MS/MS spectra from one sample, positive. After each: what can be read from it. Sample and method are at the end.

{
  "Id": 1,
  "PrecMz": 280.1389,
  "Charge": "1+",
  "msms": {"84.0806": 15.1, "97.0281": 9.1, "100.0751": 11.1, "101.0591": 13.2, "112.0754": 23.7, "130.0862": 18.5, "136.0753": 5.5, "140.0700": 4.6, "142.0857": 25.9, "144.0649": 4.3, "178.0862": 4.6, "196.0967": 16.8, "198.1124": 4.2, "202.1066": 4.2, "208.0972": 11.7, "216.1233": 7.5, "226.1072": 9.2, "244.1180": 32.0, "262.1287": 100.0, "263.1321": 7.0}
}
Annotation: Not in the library, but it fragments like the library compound (CC(CO)NC(C=O)C(O)C(O)C(O)CO) offset by +42.0106 = +C2H2O. So [M+H]+ of C11H21NO7. The link is tentative. Retention time: 0.3 min.
Peaks: 262.1287 C11H20NO6+ loss of H2O; 244.1180 C11H18NO5+ loss of 2 H2O; 226.1072 C11H16NO4+ loss of 3 H2O; 216.1233 C10H18NO4+ loss of CH2O2 + H2O; 208.0972 C11H14NO3+ loss of H8O4; 202.1066 C9H16NO4+ loss of C2H6O3; 198.1124 C10H16NO3+ loss of CH6O4; 196.0967 C10H14NO3+ loss of CH8O4; 144.0649 C6H10NO3+ loss of C5H12O4; 142.0857 C7H12NO2+ loss of C4H10O5; 140.0700 C7H10NO2+ loss of C4H12O5; 130.0862 C6H12NO2+ loss of C5H10O5; 112.0754 C6H10NO+ loss of C5H12O6; 100.0751 C5H10NO+ loss of C6H12O6; 97.0281 C5H5O2+ loss of C6H17NO5; 84.0806 C5H10N+ loss of C6H12O7

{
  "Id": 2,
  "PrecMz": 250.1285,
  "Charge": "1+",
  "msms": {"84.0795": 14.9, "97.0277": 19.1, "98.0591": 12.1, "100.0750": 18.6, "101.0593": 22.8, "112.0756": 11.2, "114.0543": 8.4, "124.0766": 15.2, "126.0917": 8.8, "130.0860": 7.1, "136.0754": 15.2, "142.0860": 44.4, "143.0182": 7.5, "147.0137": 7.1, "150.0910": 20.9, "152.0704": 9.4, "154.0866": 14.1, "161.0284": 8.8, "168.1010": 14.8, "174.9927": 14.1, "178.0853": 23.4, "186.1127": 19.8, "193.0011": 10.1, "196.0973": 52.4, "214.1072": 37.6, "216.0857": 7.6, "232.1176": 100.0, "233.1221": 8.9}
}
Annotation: Ion C10H20NO6+, likely [M+H]+ of C10H19NO6; structure open. Retention time: 0.3 min.
Ranked candidates for C10H19NO6 [M+H]+: O=C(O)CCCCNCC1(O)OCC(O)C1O, p=0.15; O=C(O)CCCCNCC(=O)C(O)C(O)CO (in silico), p=0.08; something else, p=0.77
Peaks: 232.1176 C10H18NO5+ loss of H2O; 216.0857 C9H14NO5+ loss of CH6O; 214.1072 C10H16NO4+ loss of 2 H2O; 196.0973 C10H14NO3+ loss of 3 H2O; 186.1127 C9H16NO3+ loss of CH2O2 + H2O; 178.0853 C10H12NO2+ loss of H8O4; 168.1010 C9H14NO2+ loss of CH6O4; 154.0866 C8H12NO2+ loss of C2H8O4; 152.0704 C8H10NO2+ loss of C2H10O4; 150.0910 C9H12NO+ loss of CH8O5; 142.0860 C7H12NO2+ loss of C3H8O4; 136.0754 C8H10NO+ loss of C2H10O5; 130.0860 C6H12NO2+ loss of C4H8O4; 126.0917 C7H12NO+ loss of C3H8O5; 124.0766 C7H10NO+ loss of C3H10O5; 114.0543 C5H8NO2+ loss of C5H12O4; 112.0756 C6H10NO+ loss of C4H10O5; 101.0593 C5H9O2+ loss of C5H11NO4; 100.0750 C5H10NO+ loss of C5H10O5; 98.0591 C5H8NO+ loss of C5H12O5; 97.0277 C5H5O2+ loss of C5H15NO4; 84.0795 C5H10N+ loss of C5H10O6

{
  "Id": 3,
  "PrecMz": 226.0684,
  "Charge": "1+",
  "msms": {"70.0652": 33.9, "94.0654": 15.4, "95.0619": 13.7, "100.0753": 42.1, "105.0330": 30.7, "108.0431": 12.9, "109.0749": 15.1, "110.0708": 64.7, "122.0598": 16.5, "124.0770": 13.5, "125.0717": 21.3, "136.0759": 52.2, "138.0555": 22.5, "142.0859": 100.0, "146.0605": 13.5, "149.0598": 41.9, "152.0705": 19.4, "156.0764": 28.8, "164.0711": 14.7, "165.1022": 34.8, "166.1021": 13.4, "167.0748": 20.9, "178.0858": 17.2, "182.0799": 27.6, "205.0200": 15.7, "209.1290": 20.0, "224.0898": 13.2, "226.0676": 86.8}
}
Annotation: Ion C8H13NNaO5+, likely [M+Na]+ of C8H13NO5; structure open. Class: Carboxylic acids and derivatives. Another ion of the same compound would help confirm this. Retention time: 0.4 min.
Peaks: 226.0676 precursor; 182.0799 C7H13NNaO3+ loss of CO2; 152.0705 C8H10NO2+ loss of H3NaO3; 142.0859 C7H12NO2+ loss of CHNaO3; 138.0555 C7H8NO2+ loss of CH5NaO3; 124.0770 C7H10NO+ loss of CH3NaO4; 122.0598 C7H8NO+ loss of CH5NaO4; 105.0330 C7H5O+ loss of CH8NNaO4; 100.0753 C5H10NO+ loss of C3H3NaO4; 94.0654 C6H8N+ loss of C2H5NaO5; 70.0652 C4H8N+ loss of C4H5NaO5

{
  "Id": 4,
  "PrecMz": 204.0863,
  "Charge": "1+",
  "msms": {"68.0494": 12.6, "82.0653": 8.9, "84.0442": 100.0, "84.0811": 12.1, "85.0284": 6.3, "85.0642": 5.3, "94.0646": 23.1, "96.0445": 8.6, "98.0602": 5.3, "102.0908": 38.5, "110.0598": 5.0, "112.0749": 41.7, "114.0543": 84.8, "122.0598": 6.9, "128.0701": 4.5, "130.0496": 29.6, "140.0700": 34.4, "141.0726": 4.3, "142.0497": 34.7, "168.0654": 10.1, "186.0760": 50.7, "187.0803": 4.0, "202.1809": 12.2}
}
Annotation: Composition C8H14NO5+; not identified further. Retention time: 0.4 min.
Peaks: 186.0760 C8H12NO4+ loss of H2O; 168.0654 C8H10NO3+ loss of 2 H2O; 142.0497 C6H8NO3+ loss of C2H6O2; 140.0700 C7H10NO2+ loss of CH2O2 + H2O; 130.0496 C5H8NO3+ loss of C3H6O2; 128.0701 C6H10NO2+ loss of C2H4O3; 122.0598 C7H8NO+ loss of CH6O4; 114.0543 C5H8NO2+ loss of C3H6O3; 112.0749 C6H10NO+ loss of C2H4O4; 110.0598 C6H8NO+ loss of C2H6O4; 102.0908 C5H12NO+ loss of C3H2O4; 98.0602 C5H8NO+ loss of C3H6O4; 96.0445 C5H6NO+ loss of C3H8O4; 94.0646 C6H8N+ loss of C2H6O5; 85.0642 C5H9O+ loss of C3H5NO4; 85.0284 C4H5O2+ loss of C4H9NO3; 84.0811 C5H10N+ loss of C3H4O5; 84.0442 C4H6NO+ loss of C4H8O4; 82.0653 C5H8N+ loss of C3H6O5; 68.0494 C4H6N+ loss of C4H8O5

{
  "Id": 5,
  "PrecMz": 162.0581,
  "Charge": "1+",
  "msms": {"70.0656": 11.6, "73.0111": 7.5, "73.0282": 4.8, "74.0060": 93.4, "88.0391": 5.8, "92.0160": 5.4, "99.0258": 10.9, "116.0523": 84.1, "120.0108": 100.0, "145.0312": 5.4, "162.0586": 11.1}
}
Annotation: Ion C6H12NO2S+, likely [M+H]+ of C6H11NO2S; structure open. Class: Carboxylic acids and derivatives. Retention time: 0.4 min.
Ranked candidates for C6H11NO2S [M+H]+: S-allyl-L-cysteine, C=CCSCC(N)C(=O)O, p=0.37; something else, p=0.63
Peaks: 162.0586 precursor; 145.0312 C6H9O2S+ loss of NH3; 120.0108 C3H6NO2S+ loss of C3H6; 116.0523 C5H10NS+ loss of CH2O2; 99.0258 C5H7S+ loss of CH5NO2; 92.0160 C2H6NOS+ loss of C4H6O; 88.0391 C3H6NO2+ loss of C3H6S; 74.0060 C2H4NS+ loss of C4H8O2; 73.0282 C3H5O2+ loss of C3H7NS; 73.0111 C3H5S+ loss of C3H7NO2; 70.0656 C4H8N+ loss of C2H4O2S

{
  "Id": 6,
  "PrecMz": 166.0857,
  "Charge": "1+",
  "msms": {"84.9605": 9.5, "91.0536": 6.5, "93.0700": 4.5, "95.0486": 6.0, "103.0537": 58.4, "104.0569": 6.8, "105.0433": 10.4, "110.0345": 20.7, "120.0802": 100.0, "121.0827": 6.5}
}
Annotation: Formula C9H11NO2, ion [M+H]+. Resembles Phenylalanine (C(c1ccccc1)C(N)C(=O)O) but not peak for peak; possibly an isomer. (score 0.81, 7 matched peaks). Retention time: 0.5 min.
Peaks: 120.0802 C8H10N+ loss of CH2O2; 103.0537 C8H7+ loss of CH5NO2; 95.0486 C6H7O+ loss of C3H5NO; 93.0700 C7H9+ loss of C2H3NO2; 91.0536 C7H7+ loss of C2H5NO2

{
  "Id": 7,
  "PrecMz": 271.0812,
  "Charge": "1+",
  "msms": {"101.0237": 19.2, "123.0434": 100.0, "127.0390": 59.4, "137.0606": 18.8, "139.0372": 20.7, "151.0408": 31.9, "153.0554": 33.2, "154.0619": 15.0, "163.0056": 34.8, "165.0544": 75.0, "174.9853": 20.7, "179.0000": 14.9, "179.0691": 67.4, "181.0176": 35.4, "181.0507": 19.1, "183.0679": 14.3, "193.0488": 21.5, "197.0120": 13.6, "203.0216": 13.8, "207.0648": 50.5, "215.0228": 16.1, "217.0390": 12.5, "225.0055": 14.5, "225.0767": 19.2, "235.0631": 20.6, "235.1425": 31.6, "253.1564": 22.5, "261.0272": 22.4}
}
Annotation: Composition C12H15O7+; not identified further. Retention time: 0.9 min.
Peaks: 225.0767 C11H13O5+ loss of CH2O2; 207.0648 C11H11O4+ loss of CH2O2 + H2O; 193.0488 C10H9O4+ loss of C2H6O3; 181.0507 C9H9O4+ loss of C3H6O3; 179.0691 C10H11O3+ loss of C2H4O4; 174.9853 C5H3O7+ loss of C7H12; 165.0544 C9H9O3+ loss of C3H6O4; 153.0554 C8H9O3+ loss of C4H6O4; 139.0372 C7H7O3+ loss of C5H8O4; 137.0606 C8H9O2+ loss of C4H6O5; 127.0390 C6H7O3+ loss of C6H8O4; 123.0434 C7H7O2+ loss of C5H8O5; 101.0237 C4H5O3+ loss of C8H10O4

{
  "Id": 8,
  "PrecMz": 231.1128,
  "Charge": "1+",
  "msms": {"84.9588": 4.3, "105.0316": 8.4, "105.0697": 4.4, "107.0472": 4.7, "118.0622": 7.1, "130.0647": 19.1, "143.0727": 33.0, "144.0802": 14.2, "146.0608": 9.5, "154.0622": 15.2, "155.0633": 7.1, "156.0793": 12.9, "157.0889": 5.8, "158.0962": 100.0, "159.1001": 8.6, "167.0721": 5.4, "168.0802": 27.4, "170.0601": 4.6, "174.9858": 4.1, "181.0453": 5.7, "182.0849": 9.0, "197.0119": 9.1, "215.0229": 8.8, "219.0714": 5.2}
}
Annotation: Formula C13H14N2O2, ion [M+H]+. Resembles Tetrahydroharman-3-carboxylic acid (CC1NC(C(=O)O)Cc2c1[nH]c1ccccc21) but not peak for peak; possibly an isomer. Compound class: Alkaloids and derivatives > Harmala alkaloids. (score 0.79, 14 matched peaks). Retention time: 2.4 min.
Peaks: 168.0802 C12H10N+ loss of CH5NO2; 158.0962 C11H12N+ loss of C2H3NO2; 156.0793 C11H10N+ loss of C2H5NO2; 146.0608 C9H8NO+ loss of C4H7NO; 144.0802 C10H10N+ loss of C3H5NO2; 130.0647 C9H8N+ loss of C4H7NO2

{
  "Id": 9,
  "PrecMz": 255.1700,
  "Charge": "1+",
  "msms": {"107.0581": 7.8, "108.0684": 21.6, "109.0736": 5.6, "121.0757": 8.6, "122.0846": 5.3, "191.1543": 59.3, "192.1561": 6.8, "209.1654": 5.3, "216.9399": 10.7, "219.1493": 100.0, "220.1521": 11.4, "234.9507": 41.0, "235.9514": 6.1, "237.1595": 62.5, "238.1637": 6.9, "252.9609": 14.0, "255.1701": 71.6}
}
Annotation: Ion C13H23N2O3+, likely [M+H]+ of C13H22N2O3; structure open. Class: Hydroxy acids and derivatives. Retention time: 2.5 min.
Peaks: 255.1701 precursor; 237.1595 C13H21N2O2+ loss of H2O; 219.1493 C13H19N2O+ loss of 2 H2O; 209.1654 C12H21N2O+ loss of CH2O2; 191.1543 C12H19N2+ loss of CH2O2 + H2O; 121.0757 C7H9N2+ loss of C6H14O3; 107.0581 C6H7N2+ loss of C7H16O3

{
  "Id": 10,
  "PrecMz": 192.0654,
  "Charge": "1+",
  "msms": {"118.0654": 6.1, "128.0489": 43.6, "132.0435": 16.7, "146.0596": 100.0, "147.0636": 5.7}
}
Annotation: C10H9NO3, seen as [M+H]+. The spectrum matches (2-oxo-2,3-dihydro-1H-indol-3-yl)acetic acid, O=C(O)CC1C(O)=Nc2ccccc21 (MSI level 2). The isomer 2-oxo-1,2,3,4-tetrahydroquinoline-4-carboxylic acid (O=C1CC(C(=O)O)c2ccccc2N1) fits about as well. (Organoheterocyclic compounds > Indoles and derivatives). Retention time: 2.6 min.
Peaks: 146.0596 C9H8NO+ loss of CH2O2; 132.0435 C8H6NO+ loss of C2H4O2; 128.0489 C9H6N+ loss of CH2O2 + H2O; 118.0654 C8H8N+ loss of C2H2O3

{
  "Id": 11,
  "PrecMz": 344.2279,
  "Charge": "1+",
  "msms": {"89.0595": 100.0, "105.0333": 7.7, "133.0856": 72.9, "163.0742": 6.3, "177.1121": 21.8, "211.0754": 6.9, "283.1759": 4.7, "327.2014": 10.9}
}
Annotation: C14H30O8, seen as [M+NH4]+; assigned to heptaethylene glycol, OCCOCCOCCOCCOCCOCCOCCO. Class: Organooxygen compounds. Retention time: 2.6 min.
Ranked candidates for C14H30O8 [M+NH4]+: heptaethylene glycol, OCCOCCOCCOCCOCCOCCOCCO, p=0.94; something else, p=0.06
Peaks: 327.2014 C14H31O8+ loss of NH3; 283.1759 C12H27O7+ loss of C2H7NO; 177.1121 C8H17O4+ loss of C6H17NO4; 163.0742 C10H11O2+ loss of C4H23NO6; 133.0856 C6H13O3+; 105.0333 C7H5O+; 89.0595 C4H9O2+

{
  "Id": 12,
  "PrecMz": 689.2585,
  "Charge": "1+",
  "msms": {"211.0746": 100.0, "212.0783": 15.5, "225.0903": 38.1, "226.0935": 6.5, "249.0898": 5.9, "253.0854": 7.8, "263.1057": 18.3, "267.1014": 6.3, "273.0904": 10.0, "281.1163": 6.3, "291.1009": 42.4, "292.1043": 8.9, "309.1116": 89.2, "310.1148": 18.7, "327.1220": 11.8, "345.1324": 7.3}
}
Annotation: Composition C38H41O12+; not identified further. Retention time: 3.0 min.
Ranked candidates for C19H20O6 [2M+H]+: carpinontriol B, O=C1CCc2ccc(O)c(c2)-c2cc(ccc2O)CC(O)C(O)C1O, p=0.27; Carpinontriol A, O=C1CC(O)C(O)Cc2ccc(O)c(c2)-c2cc(ccc2O)CC1O, p=0.15; O=C1CC(O)Cc2ccc(O)c(c2)-c2cc(ccc2O)CC(O)C1O, p=0.04; something else, p=0.54
Peaks: 345.1324 C19H21O6+; 327.1220 C19H19O5+; 309.1116 C19H17O4+; 291.1009 C19H15O3+; 281.1163 C18H17O3+; 273.0904 C19H13O2+; 267.1014 C17H15O3+; 263.1057 C18H15O2+; 253.0854 C16H13O3+; 249.0898 C17H13O2+; 225.0903 C15H13O2+; 211.0746 C14H11O2+

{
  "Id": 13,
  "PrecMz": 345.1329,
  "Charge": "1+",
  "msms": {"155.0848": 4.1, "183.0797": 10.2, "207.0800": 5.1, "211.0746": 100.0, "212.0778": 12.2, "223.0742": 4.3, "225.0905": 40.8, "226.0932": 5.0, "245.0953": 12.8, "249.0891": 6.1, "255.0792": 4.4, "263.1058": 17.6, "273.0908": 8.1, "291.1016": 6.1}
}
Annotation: Ion C19H21O6+, likely [M+H]+ of C19H20O6; structure open. Retention time: 3.1 min.
Ranked candidates for C19H20O6 [M+H]+: carpinontriol B, O=C1CCc2ccc(O)c(c2)-c2cc(ccc2O)CC(O)C(O)C1O, p=0.13; Carpinontriol A, O=C1CC(O)C(O)Cc2ccc(O)c(c2)-c2cc(ccc2O)CC1O, p=0.11; O=C1CC(O)Cc2ccc(O)c(c2)-c2cc(ccc2O)CC(O)C1O, p=0.04; something else, p=0.72
Peaks: 291.1016 C19H15O3+ loss of 3 H2O; 273.0908 C19H13O2+ loss of H8O4; 263.1058 C18H15O2+ loss of CH6O4; 255.0792 C19H11O+ loss of H10O5; 249.0891 C17H13O2+ loss of C2H8O4; 245.0953 C18H13O+ loss of CH8O5; 225.0905 C15H13O2+ loss of C4H8O4; 223.0742 C15H11O2+ loss of C4H10O4; 211.0746 C14H11O2+ loss of C5H10O4; 207.0800 C15H11O+ loss of C4H10O5; 183.0797 C13H11O+ loss of C6H10O5; 155.0848 C12H11+ loss of C7H10O6

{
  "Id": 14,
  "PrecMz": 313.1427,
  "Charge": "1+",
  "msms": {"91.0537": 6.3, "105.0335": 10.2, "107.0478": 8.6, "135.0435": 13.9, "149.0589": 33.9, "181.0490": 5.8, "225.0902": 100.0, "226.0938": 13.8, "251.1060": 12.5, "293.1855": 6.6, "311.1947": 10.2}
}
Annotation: Composition C19H21O4+; not identified further. Retention time: 3.1 min.
Ranked candidates for C19H20O4 [M+H]+: O=C1CCc2ccc(cc2)Oc2cc(ccc2O)CCC(O)C1, p=0.11; something else, p=0.89
Peaks: 251.1060 C17H15O2+ loss of C2H6O2; 225.0902 C15H13O2+ loss of C4H8O2; 181.0490 C9H9O4+ loss of C10H12; 149.0589 C9H9O2+ loss of C10H12O2; 135.0435 C8H7O2+ loss of C11H14O2; 107.0478 C7H7O+; 105.0335 C7H5O+; 91.0537 C7H7+

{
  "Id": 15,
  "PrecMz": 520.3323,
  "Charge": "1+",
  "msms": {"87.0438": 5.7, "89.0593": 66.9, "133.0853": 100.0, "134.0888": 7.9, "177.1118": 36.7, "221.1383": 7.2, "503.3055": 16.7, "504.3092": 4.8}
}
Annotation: Level 2: undecaethylene glycol | C22H46O12 | [M+NH4]+ | OCCOCCOCCOCCOCCOCCOCCOCCOCCOCCOCCO. Compound class: Organic oxygen compounds / Organooxygen compounds. Retention time: 3.2 min.
Peaks: 503.3055 C22H47O12+ loss of NH3; 221.1383 C10H21O5+; 177.1118 C8H17O4+; 133.0853 C6H13O3+; 89.0593 C4H9O2+; 87.0438 C4H7O2+

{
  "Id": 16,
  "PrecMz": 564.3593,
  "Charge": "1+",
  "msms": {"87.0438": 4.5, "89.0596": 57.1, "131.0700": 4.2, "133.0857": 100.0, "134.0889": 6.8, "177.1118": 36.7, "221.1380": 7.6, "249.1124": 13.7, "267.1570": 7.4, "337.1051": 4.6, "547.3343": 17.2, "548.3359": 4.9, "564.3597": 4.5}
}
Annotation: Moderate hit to dodecaethylene glycol, OCCOCCOCCOCCOCCOCCOCCOCCOCCOCCOCCOCCO; C24H50O13 as [M+NH4]+. The formula is firmer than the structure. Retention time: 3.3 min.
Peaks: 564.3597 precursor; 547.3343 C24H51O13+ loss of NH3; 221.1380 C10H21O5+; 177.1118 C8H17O4+; 133.0857 C6H13O3+; 131.0700 C6H11O3+; 89.0596 C4H9O2+; 87.0438 C4H7O2+

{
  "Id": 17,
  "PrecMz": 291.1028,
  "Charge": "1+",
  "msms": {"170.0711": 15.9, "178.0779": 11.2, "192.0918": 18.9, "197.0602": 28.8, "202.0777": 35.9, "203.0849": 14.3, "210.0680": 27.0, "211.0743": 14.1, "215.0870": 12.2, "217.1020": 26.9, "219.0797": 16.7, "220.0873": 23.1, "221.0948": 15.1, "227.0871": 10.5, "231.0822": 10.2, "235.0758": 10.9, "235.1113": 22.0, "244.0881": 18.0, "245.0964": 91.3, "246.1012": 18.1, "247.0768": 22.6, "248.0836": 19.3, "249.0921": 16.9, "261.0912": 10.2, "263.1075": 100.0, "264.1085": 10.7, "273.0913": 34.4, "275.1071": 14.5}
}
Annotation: Composition C19H15O3+; not identified further. Retention time: 3.5 min.
Peaks: 273.0913 C19H13O2+ loss of H2O; 263.1075 C18H15O2+ loss of CO; 261.0912 C18H13O2+ loss of CH2O; 249.0921 C17H13O2+ loss of C2H2O; 247.0768 C17H11O2+ loss of C2H4O; 245.0964 C18H13O+ loss of CH2O2; 235.1113 C17H15O+ loss of C2O2; 235.0758 C16H11O2+ loss of C3H4O; 231.0822 C17H11O+ loss of C2H4O2; 227.0871 C18H11+ loss of CH2O2 + H2O; 221.0948 C16H13O+ loss of C3H2O2; 219.0797 C16H11O+ loss of C3H4O2; 217.1020 C17H13+ loss of C2H2O3; 215.0870 C17H11+ loss of C2H4O3; 211.0743 C14H11O2+ loss of C5H4O; 203.0849 C16H11+ loss of C3H4O3; 197.0602 C13H9O2+ loss of C6H6O

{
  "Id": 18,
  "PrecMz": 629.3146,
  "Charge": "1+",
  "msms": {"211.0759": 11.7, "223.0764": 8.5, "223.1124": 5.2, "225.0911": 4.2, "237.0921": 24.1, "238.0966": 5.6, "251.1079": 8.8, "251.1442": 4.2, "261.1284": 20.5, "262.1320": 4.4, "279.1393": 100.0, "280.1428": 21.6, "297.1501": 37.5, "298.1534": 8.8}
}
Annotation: Composition C38H45O8+; not identified further. Retention time: 3.6 min.
Peaks: 279.1393 C19H19O2+; 261.1284 C19H17O+; 251.1442 C18H19O+; 251.1079 C17H15O2+; 237.0921 C16H13O2+; 225.0911 C15H13O2+; 223.1124 C16H15O+; 223.0764 C15H11O2+; 211.0759 C14H11O2+

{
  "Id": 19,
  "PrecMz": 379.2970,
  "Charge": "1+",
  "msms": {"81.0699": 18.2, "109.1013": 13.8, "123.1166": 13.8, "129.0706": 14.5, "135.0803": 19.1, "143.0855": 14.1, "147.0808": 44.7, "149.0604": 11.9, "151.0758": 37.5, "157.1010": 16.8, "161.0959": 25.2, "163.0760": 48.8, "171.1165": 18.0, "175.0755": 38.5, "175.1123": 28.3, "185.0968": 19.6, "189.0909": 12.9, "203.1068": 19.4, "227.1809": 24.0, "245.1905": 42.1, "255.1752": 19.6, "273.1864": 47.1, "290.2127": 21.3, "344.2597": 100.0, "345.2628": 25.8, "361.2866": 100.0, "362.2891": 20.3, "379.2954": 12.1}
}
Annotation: Ion C22H39N2O3+, likely [M+H]+ of C22H38N2O3; structure open. Retention time: 4.8 min.
Peaks: 379.2954 precursor; 361.2866 C22H37N2O2+ loss of H2O; 344.2597 C22H34NO2+ loss of H2O + NH3; 290.2127 C18H28NO2+ loss of C4H11NO; 245.1905 C17H25O+ loss of C5H14N2O2; 203.1068 C13H15O2+ loss of C9H24N2O; 189.0909 C12H13O2+ loss of C10H26N2O; 185.0968 C13H13O+ loss of C9H26N2O2; 175.1123 C12H15O+; 175.0755 C11H11O2+; 171.1165 C13H15+; 163.0760 C10H11O2+; 161.0959 C11H13O+; 157.1010 C12H13+; 151.0758 C9H11O2+; 149.0604 C9H9O2+; 147.0808 C10H11O+; 143.0855 C11H11+; 135.0803 C9H11O+; 129.0706 C10H9+; 123.1166 C9H15+; 109.1013 C8H13+; 81.0699 C6H9+

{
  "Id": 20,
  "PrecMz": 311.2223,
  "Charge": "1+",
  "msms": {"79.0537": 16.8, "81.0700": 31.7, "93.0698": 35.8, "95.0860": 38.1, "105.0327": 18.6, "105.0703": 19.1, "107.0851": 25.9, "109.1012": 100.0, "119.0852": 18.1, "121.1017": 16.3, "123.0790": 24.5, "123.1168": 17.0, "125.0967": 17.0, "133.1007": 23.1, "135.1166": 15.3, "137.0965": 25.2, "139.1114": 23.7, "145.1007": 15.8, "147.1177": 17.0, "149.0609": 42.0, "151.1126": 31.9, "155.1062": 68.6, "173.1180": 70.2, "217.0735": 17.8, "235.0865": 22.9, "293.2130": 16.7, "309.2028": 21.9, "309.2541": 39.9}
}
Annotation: Composition C18H31O4+; not identified further. Retention time: 4.9 min.
Peaks: 293.2130 C18H29O3+ loss of H2O; 173.1180 C9H17O3+ loss of C9H14O; 155.1062 C9H15O2+ loss of C9H16O2; 151.1126 C10H15O+ loss of C8H16O3; 149.0609 C9H9O2+ loss of C9H22O2; 147.1177 C11H15+ loss of C7H16O4; 145.1007 C11H13+ loss of C7H18O4; 139.1114 C9H15O+ loss of C9H16O3; 137.0965 C9H13O+ loss of C9H18O3; 135.1166 C10H15+ loss of C8H16O4; 133.1007 C10H13+ loss of C8H18O4; 125.0967 C8H13O+ loss of C10H18O3; 123.1168 C9H15+ loss of C9H16O4; 123.0790 C8H11O+ loss of C10H20O3; 121.1017 C9H13+ loss of C9H18O4; 119.0852 C9H11+ loss of C9H20O4; 109.1012 C8H13+; 107.0851 C8H11+; 105.0703 C8H9+; 105.0327 C7H5O+; 95.0860 C7H11+; 93.0698 C7H9+; 81.0700 C6H9+; 79.0537 C6H7+

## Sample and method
Organism or sample type: Homo sapiens
Acquired on: impact
Extract: methanol-water (1:1)
Material: feces
Clinical group: healthy
Method: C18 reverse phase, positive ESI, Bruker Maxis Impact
Dataset: SEED Grants - - Fecal
Keywords: GNPS, SEED Grants, Metabolomics, Fecal
Accession: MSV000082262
